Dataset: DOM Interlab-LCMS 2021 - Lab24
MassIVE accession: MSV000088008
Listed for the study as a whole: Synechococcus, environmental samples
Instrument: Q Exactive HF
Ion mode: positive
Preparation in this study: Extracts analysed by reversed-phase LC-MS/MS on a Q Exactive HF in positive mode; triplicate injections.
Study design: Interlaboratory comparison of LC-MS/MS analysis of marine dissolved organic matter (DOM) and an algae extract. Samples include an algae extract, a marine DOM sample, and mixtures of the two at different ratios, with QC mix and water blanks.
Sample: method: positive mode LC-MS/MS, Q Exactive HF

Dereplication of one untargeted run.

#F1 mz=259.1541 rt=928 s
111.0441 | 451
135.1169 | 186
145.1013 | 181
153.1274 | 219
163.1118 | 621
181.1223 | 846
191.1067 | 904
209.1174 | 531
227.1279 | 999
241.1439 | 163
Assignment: C13H23O5+; most likely C13H22O5 as [M+H]+. No structure assigned. Confidence 0.98.
Annotated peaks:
241.1439 C13H21O4+ loss of H2O
227.1279 C12H19O4+ loss of CH4O
209.1174 C12H17O3+ loss of CH6O2
191.1067 C12H15O2+ loss of CH8O3
181.1223 C11H17O2+ loss of C2H6O3
163.1118 C11H15O+ loss of C2H8O4
153.1274 C10H17O+
145.1013 C11H13+
135.1169 C10H15+
111.0441 C6H7O2+

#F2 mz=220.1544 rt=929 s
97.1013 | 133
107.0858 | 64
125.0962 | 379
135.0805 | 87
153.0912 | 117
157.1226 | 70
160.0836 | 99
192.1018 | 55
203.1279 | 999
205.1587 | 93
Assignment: C10H22NO4+; most likely C10H18O4 as [M+NH4]+. No structure assigned. Confidence 0.96.
Annotated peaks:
203.1279 C10H19O4+ loss of NH3
157.1226 C9H17O2+ loss of CH5NO2
153.0912 C9H13O2+ loss of CH9NO2
135.0805 C9H11O+ loss of CH11NO3
125.0962 C8H13O+ loss of C2H9NO3
107.0858 C8H11+
97.1013 C7H13+
Candidates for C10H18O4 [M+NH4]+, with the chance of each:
23% COC(=O)CCCCCCCC(=O)O
21% Sebacic acid, O=C(O)CCCCCCCCC(=O)O
56% none of these

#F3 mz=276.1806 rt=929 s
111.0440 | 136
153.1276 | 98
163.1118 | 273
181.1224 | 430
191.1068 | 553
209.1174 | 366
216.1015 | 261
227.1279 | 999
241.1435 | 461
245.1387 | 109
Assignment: C13H26NO5+; most likely C13H22O5 as [M+NH4]+. No structure assigned. Confidence 0.97.
Annotated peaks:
245.1387 C12H21O5+ loss of CH5N
241.1435 C13H21O4+ loss of H2O + NH3
227.1279 C12H19O4+ loss of CH7NO
209.1174 C12H17O3+ loss of CH9NO2
191.1068 C12H15O2+ loss of CH11NO3
181.1224 C11H17O2+ loss of C2H9NO3
163.1118 C11H15O+
153.1276 C10H17O+
111.0440 C6H7O2+

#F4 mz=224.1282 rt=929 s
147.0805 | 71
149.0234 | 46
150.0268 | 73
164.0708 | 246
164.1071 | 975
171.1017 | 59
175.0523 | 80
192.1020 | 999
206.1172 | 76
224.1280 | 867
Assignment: The ion is C12H18NO3+. Confidence 1.00.
Annotated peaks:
224.1280 precursor
206.1172 C12H16NO2+ loss of H2O
192.1020 C11H14NO2+ loss of CH4O
171.1017 C9H15O3+ loss of C3H3N
164.1071 C10H14NO+ loss of C2H4O2
164.0708 C9H10NO2+ loss of C3H8O
147.0805 C10H11O+ loss of C2H7NO2

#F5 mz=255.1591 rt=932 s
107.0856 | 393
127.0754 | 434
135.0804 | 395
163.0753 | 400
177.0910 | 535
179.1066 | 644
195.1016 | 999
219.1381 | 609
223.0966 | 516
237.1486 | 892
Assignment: The ion is C14H23O4+. Confidence 0.92.
Annotated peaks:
237.1486 C14H21O3+ loss of H2O
219.1381 C14H19O2+ loss of 2 H2O
195.1016 C11H15O3+ loss of C3H8O
179.1066 C11H15O2+ loss of C3H8O2
177.0910 C11H13O2+ loss of C3H10O2
135.0804 C9H11O+
127.0754 C7H11O2+
107.0856 C8H11+

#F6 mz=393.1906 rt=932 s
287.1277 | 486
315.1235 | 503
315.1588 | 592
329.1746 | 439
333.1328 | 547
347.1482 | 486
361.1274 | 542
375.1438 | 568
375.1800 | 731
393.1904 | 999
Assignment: The ion is C21H29O7+. Confidence 0.98.
Annotated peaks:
393.1904 precursor
375.1800 C21H27O6+ loss of H2O
347.1482 C19H23O6+ loss of C2H6O
333.1328 C18H21O6+ loss of C3H8O
329.1746 C20H25O4+ loss of CH2O2 + H2O
315.1588 C19H23O4+ loss of C2H6O3
315.1235 C18H19O5+ loss of C3H10O2
287.1277 C17H19O4+

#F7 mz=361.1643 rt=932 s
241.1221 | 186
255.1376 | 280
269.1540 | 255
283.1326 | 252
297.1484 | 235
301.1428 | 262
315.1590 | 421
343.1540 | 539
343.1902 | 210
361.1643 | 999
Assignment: The ion is C20H25O6+. Confidence 1.00.
Annotated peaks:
361.1643 precursor
343.1540 C20H23O5+ loss of H2O
315.1590 C19H23O4+ loss of CH2O2
301.1428 C18H21O4+ loss of C2H4O2
297.1484 C19H21O3+ loss of CH2O2 + H2O
283.1326 C18H19O3+ loss of C2H6O3
269.1540 C18H21O2+ loss of C2H4O4
255.1376 C17H19O2+
241.1221 C16H17O2+

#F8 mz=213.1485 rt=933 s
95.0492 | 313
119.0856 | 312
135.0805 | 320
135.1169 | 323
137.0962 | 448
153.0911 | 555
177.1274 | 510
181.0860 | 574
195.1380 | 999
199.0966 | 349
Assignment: C12H21O3+; most likely C12H20O3 as [M+H]+. No structure assigned. Confidence 0.93.
Annotated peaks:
195.1380 C12H19O2+ loss of H2O
177.1274 C12H17O+ loss of 2 H2O
153.0911 C9H13O2+ loss of C3H8O
137.0962 C9H13O+ loss of C3H8O2
135.1169 C10H15+ loss of C2H6O3
135.0805 C9H11O+ loss of C3H10O2
119.0856 C9H11+ loss of C3H10O3
95.0492 C6H7O+

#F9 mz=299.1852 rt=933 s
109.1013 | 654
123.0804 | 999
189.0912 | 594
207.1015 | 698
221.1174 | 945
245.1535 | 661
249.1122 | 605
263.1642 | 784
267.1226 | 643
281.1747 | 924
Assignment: The ion is C16H27O5+. Confidence 0.98.
Annotated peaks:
281.1747 C16H25O4+ loss of H2O
263.1642 C16H23O3+ loss of 2 H2O
245.1535 C16H21O2+ loss of 3 H2O
221.1174 C13H17O3+ loss of C3H10O2
123.0804 C8H11O+
109.1013 C8H13+

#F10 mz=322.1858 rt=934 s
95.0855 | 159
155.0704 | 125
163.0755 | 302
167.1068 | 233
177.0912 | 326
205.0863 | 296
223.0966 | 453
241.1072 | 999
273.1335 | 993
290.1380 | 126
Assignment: C14H28NO7+; most likely C14H24O7 as [M+NH4]+. No structure assigned. Confidence 0.99.
Annotated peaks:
273.1335 C13H21O6+ loss of CH7NO
241.1072 C12H17O5+ loss of C2H11NO2
223.0966 C12H15O4+ loss of C2H13NO3
205.0863 C12H13O3+
177.0912 C11H13O2+
167.1068 C10H15O2+
163.0755 C10H11O2+
155.0704 C8H11O3+
95.0855 C7H11+

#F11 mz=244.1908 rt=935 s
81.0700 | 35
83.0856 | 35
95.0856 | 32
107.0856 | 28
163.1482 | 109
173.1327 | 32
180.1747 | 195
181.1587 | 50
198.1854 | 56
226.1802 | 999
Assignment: C13H26NO3+; most likely C13H25NO3 as [M+H]+. No structure assigned. Class: Fatty Acyls. Confidence 0.98.
Annotated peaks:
226.1802 C13H24NO2+ loss of H2O
198.1854 C12H24NO+ loss of CH2O2
181.1587 C12H21O+ loss of CH5NO2
180.1747 C12H22N+ loss of CH2O2 + H2O
163.1482 C12H19+ loss of CH7NO3
Candidates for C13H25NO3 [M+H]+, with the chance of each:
21% 13-amino-13-oxotridecanoic acid, NC(=O)CCCCCCCCCCCC(=O)O (in silico)
79% none of these

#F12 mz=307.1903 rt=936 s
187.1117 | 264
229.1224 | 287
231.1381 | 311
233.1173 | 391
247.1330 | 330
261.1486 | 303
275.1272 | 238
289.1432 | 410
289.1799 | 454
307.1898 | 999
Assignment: The ion is C18H27O4+. Confidence 0.99.
Annotated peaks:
307.1898 precursor
289.1799 C18H25O3+ loss of H2O
261.1486 C16H21O3+ loss of C2H6O
247.1330 C15H19O3+ loss of C3H8O
233.1173 C14H17O3+ loss of C4H10O
231.1381 C15H19O2+ loss of C3H8O2
229.1224 C15H17O2+ loss of C3H10O2
187.1117 C13H15O+
